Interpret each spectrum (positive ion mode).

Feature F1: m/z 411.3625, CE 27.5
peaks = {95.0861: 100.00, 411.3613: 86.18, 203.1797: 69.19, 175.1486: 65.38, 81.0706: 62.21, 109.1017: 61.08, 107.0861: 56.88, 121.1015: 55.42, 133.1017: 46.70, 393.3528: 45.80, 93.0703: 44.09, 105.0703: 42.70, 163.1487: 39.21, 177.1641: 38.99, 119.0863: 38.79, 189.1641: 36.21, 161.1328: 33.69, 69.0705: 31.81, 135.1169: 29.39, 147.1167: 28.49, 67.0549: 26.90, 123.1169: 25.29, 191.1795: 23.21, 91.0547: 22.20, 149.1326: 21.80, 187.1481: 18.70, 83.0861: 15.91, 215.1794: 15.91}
Composition C29H47O+; not identified further. Class: Prenol lipids. (p = 1.00).
Assigned peaks: 67.0549 C5H7+; 69.0705 C5H9+; 81.0706 C6H9+; 83.0861 C6H11+; 91.0547 C7H7+; 93.0703 C7H9+; 95.0861 C7H11+; 105.0703 C8H9+; 107.0861 C8H11+; 109.1017 C8H13+; 119.0863 C9H11+; 121.1015 C9H13+; 123.1169 C9H15+; 133.1017 C10H13+; 135.1169 C10H15+; 147.1167 C11H15+; 149.1326 C11H17+; 161.1328 C12H17+; 163.1487 C12H19+; 175.1486 C13H19+; 177.1641 C13H21+; 187.1481 C14H19+; 189.1641 C14H21+; 191.1795 C14H23+; 203.1797 C15H23+; 215.1794 C16H23+ loss of C13H24O; 393.3528 C29H45+ loss of H2O; 411.3613 C29H47O+ precursor

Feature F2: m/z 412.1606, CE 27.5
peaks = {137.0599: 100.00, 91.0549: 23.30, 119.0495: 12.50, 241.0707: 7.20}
Likely formula C19H22O9 ([M+NH4]+, ion C19H26NO9+). Class: Phenols. (p = 0.98).
Chance of each structure for C19H22O9 [M+NH4]+: COC(=O)C1=COC2COC(O)C2C1CC(=O)OCCc1ccc(O)c(O)c1 (in silico) (6%); CC=C(C=O)C(O)(CC(=O)OCCc1ccc(O)c(O)c1)C(C=O)C(=O)OC (4%); Jasmolactone A, COC(=O)C1=COC(O)C2C(OCCc3ccc(O)c(O)c3)COC(=O)CC12 (3%); other (87%)
Assigned peaks: 91.0549 C7H7+; 119.0495 C8H7O+; 137.0599 C8H9O2+; 241.0707 C11H13O6+ loss of C8H13NO3

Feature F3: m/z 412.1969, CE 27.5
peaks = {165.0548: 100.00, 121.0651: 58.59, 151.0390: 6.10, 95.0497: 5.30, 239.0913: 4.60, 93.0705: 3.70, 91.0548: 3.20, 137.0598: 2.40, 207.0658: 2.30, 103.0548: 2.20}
Best ion formula, uncertain: C20H30NO8+. (p = 0.51).
Assigned peaks: 95.0497 C6H7O+; 121.0651 C8H9O+; 151.0390 C8H7O3+; 165.0548 C9H9O3+; 239.0913 C12H15O5+ loss of C8H15NO3

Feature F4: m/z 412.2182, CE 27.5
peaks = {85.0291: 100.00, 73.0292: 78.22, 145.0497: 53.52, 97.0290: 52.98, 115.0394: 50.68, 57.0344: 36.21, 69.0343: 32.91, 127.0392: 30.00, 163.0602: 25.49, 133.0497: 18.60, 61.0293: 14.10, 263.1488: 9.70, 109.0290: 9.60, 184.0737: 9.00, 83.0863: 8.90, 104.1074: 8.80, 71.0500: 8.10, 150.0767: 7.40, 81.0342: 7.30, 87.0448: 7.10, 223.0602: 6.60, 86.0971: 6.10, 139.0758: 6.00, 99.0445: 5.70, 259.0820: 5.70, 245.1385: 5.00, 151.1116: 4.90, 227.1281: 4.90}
[M+NH4]+ of C17H30O10: 3-Hexenylvicianoside, CCC=CCCOC1OC(COC2OCC(O)C(O)C2O)C(O)C(O)C1O, or an isomer much like it. Class: Fatty Acyls. (p = 0.94).
Chance of each structure for C17H30O10 [M+NH4]+: 3-Hexenylvicianoside, CCC=CCCOC1OC(COC2OCC(O)C(O)C2O)C(O)C(O)C1O (20%); other (80%)
Assigned peaks: 57.0344 C3H5O+; 61.0293 C2H5O2+; 69.0343 C4H5O+; 71.0500 C4H7O+; 73.0292 C3H5O2+; 81.0342 C5H5O+; 83.0863 C6H11+; 85.0291 C4H5O2+; 87.0448 C4H7O2+; 97.0290 C5H5O2+; 99.0445 C5H7O2+; 109.0290 C6H5O2+; 115.0394 C5H7O3+; 127.0392 C6H7O3+; 133.0497 C5H9O4+; 139.0758 C8H11O2+; 145.0497 C6H9O4+; 150.0767 C5H12NO4+; 151.1116 C10H15O+; 163.0602 C6H11O5+; 223.0602 C11H11O5+ loss of C6H23NO5; 245.1385 C12H21O5+ loss of C5H13NO5; 263.1488 C12H23O6+ loss of C5H11NO4

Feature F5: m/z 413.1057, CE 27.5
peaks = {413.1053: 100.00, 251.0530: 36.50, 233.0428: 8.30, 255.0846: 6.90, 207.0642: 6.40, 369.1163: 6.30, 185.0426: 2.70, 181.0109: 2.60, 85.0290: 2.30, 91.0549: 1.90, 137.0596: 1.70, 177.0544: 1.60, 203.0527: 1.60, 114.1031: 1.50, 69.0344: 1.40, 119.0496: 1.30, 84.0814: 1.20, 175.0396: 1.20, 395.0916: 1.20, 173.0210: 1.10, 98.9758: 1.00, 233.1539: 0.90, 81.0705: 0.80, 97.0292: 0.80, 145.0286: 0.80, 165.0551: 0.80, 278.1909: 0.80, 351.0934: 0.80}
Tentative: Secologanoside 7-methyl ester (C16H22O11, [M+Na]+), OC(=O)CC1C(C(=O)O)=COC(OC2OC(CO)C(O)C(O)C2O)C1C=C, or a close isomer. Belongs to Lipids and lipid-like molecules / Prenol lipids. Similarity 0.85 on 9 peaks.
Assigned peaks: 173.0210 C8H6NaO3+; 181.0109 C6H6NaO5+; 185.0426 C6H10NaO5+; 203.0527 C6H12NaO6+; 207.0642 C9H12NaO4+; 233.0428 C10H10NaO5+ loss of C6H12O6; 251.0530 C10H12NaO6+ loss of C6H10O5; 255.0846 C10H16NaO6+ loss of C6H6O5; 369.1163 C15H22NaO9+ loss of CO2; 413.1053 C16H22NaO11+ precursor

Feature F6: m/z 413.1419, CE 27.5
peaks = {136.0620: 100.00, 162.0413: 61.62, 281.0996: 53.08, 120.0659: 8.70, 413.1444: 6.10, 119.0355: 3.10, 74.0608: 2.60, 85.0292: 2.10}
C15H20N6O8, seen as [M+H]+. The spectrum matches N6-Threonylcarbamoyladenosine, CC(O)C(NC(=O)Nc1ncnc2c1ncn2C1OC(CO)C(O)C1O)C(=O)O (MSI level 2). Stereochemistry is not determined. Class: Purine nucleosides. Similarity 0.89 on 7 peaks.
Assigned peaks: 74.0608 C3H8NO+; 85.0292 C4H5O2+; 119.0355 C5H3N4+; 120.0659 C4H10NO3+ (*NC(C(=O)O)C(C)O); 136.0620 C5H6N5+ protonated adenine; 162.0413 C6H4N5O+; 281.0996 C10H13N6O4+ (*n1cnc2c(NC(=O)NC(C(=O)O)C(C)O)ncnc21); 413.1444 C15H21N6O8+ precursor

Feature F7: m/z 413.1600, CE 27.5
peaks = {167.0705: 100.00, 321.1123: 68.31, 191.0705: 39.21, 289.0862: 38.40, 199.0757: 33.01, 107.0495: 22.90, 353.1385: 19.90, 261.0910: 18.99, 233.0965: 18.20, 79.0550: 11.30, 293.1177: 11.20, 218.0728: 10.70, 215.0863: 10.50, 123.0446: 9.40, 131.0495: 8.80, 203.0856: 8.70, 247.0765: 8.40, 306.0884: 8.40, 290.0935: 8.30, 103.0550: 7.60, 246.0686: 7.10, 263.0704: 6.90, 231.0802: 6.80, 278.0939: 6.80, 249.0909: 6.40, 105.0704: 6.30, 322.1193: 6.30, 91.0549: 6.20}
Composition C23H25O7+; not identified further. (p = 0.98).
Assigned peaks: 79.0550 C6H7+; 91.0549 C7H7+; 103.0550 C8H7+; 105.0704 C8H9+; 107.0495 C7H7O+; 123.0446 C7H7O2+; 131.0495 C9H7O+; 167.0705 C9H11O3+; 191.0705 C11H11O3+; 199.0757 C13H11O2+; 203.0856 C16H11+; 215.0863 C17H11+ loss of C6H14O7; 218.0728 C16H10O+•; 231.0802 C17H11O+ loss of C6H14O6; 233.0965 C17H13O+ loss of C6H12O6; 247.0765 C17H11O2+ loss of C6H14O5; 249.0909 C17H13O2+ loss of C6H12O5; 261.0910 C18H13O2+ loss of C5H12O5; 263.0704 C17H11O3+ loss of C6H14O4; 293.1177 C19H17O3+ loss of C4H8O4; 321.1123 C20H17O4+ loss of C3H8O3; 353.1385 C21H21O5+ loss of C2H4O2

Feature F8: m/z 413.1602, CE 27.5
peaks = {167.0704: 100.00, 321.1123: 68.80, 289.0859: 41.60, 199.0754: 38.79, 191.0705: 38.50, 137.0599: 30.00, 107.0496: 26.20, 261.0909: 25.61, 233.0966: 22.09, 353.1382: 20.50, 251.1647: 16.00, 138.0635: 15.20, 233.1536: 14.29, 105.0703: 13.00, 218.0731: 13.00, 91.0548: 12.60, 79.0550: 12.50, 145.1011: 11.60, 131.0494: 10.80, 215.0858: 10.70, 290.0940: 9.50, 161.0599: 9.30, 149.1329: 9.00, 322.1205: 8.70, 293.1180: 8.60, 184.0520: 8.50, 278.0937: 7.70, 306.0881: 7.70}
Composition C23H25O7+; not identified further. (p = 0.98).
Assigned peaks: 79.0550 C6H7+; 91.0548 C7H7+; 105.0703 C8H9+; 107.0496 C7H7O+; 131.0494 C9H7O+; 137.0599 C8H9O2+; 145.1011 C11H13+; 149.1329 C11H17+; 161.0599 C10H9O2+; 167.0704 C9H11O3+; 191.0705 C11H11O3+; 199.0754 C13H11O2+; 215.0858 C17H11+ loss of C6H14O7; 218.0731 C16H10O+•; 233.0966 C17H13O+ loss of C6H12O6; 233.1536 C15H21O2+ loss of C8H4O5; 261.0909 C18H13O2+ loss of C5H12O5; 293.1180 C19H17O3+ loss of C4H8O4; 321.1123 C20H17O4+ loss of C3H8O3; 353.1382 C21H21O5+ loss of C2H4O2

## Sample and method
Species named by the depositors: Osmanthus fragrans
MS platform: Q Exactive
Title: Reference metabolome of Osmanthus fragrans, several tissues, redundant spectra removed
